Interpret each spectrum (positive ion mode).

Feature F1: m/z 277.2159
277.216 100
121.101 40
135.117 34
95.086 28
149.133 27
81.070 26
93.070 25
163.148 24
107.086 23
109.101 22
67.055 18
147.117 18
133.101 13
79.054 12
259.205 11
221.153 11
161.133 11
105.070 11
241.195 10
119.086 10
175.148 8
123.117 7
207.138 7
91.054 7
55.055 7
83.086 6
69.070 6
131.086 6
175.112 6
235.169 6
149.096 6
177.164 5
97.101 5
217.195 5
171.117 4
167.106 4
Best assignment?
Ion formula C18H29O2+; adduct and structure open. RT 295 s.

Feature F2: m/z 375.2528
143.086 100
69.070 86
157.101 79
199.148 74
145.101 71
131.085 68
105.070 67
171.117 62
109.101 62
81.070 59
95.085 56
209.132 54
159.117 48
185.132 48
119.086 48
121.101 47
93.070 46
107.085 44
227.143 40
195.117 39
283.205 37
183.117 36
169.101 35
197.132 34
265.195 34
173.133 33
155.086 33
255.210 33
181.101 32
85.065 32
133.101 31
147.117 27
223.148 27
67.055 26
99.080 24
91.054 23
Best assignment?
Fragment formulas: 143.086 C11H11+, 69.070 C5H9+. Likely formula C23H34O4 ([M+H]+, ion C23H35O4+). RT 298 s.

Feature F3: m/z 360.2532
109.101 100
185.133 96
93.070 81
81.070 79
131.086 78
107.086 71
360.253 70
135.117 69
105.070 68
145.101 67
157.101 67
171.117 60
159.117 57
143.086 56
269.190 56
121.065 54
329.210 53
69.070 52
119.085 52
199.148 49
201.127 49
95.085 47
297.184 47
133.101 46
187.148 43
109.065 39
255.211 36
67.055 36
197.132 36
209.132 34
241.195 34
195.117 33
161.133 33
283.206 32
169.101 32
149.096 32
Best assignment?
Ion formula C22H34NO3+; adduct and structure open. RT 301 s.

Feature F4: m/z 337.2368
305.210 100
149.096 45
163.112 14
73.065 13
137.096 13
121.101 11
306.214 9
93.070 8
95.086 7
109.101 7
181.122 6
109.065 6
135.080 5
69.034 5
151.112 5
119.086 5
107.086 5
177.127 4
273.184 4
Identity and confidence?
Likely formula C20H32O4 ([M+H]+, ion C20H33O4+). RT 299 s.

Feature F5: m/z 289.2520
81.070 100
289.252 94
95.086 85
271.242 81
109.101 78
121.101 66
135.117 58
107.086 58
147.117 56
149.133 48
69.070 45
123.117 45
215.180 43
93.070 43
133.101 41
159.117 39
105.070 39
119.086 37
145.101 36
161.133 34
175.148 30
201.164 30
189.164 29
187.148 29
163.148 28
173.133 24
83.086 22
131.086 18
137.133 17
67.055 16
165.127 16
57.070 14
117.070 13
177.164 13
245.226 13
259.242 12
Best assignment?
Peaks explained: 271.242 C20H31+, 135.117 C10H15+, 121.101 C9H13+, 109.101 C8H13+, 95.086 C7H11+, 81.070 C6H9+. Ion formula C20H33O+; adduct and structure open. RT 302 s.

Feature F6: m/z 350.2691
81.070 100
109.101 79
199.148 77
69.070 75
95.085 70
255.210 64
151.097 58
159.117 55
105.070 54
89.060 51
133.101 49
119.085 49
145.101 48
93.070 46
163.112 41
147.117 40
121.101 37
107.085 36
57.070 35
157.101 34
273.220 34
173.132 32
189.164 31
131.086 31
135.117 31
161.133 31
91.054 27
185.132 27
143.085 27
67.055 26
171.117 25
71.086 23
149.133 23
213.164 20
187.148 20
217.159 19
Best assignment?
Main product ions: 109.101 C8H13+, 81.070 C6H9+, 69.070 C5H9+. Likely formula C21H32O3 ([M+NH4]+, ion C21H36NO3+). RT 301 s.

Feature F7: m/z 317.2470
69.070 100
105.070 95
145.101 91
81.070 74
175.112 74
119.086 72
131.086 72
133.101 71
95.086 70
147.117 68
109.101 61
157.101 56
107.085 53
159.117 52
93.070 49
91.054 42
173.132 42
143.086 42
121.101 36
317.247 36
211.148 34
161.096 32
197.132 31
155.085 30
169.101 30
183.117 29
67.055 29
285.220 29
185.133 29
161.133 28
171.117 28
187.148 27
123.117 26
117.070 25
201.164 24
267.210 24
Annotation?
Assigned ions: 175.112 C12H15O+, 105.070 C8H9+, 81.070 C6H9+, 69.070 C5H9+. Ion formula C21H33O2+; adduct and structure open. RT 296 s.

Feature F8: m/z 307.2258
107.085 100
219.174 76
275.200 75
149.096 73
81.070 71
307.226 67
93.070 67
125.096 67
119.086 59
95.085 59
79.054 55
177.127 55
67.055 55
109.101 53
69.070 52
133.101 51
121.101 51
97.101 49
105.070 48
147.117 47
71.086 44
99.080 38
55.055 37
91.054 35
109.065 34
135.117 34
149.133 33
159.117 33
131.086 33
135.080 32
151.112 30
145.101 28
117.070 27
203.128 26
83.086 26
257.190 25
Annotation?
Main product ions: 275.200 C18H27O2+, 219.174 C15H23O+, 149.096 C10H13O+, 107.085 C8H11+, 93.070 C7H9+, 81.070 C6H9+. Ion formula C19H31O3+; adduct and structure open. RT 296 s.

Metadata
Source given for the study: environmental samples
Instrument: Q Exactive
Preparation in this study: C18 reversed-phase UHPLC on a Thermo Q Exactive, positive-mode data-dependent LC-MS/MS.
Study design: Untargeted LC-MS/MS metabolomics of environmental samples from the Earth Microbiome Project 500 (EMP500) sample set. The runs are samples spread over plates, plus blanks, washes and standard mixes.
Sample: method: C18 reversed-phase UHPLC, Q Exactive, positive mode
Data set: EMP 500 Metabolomics
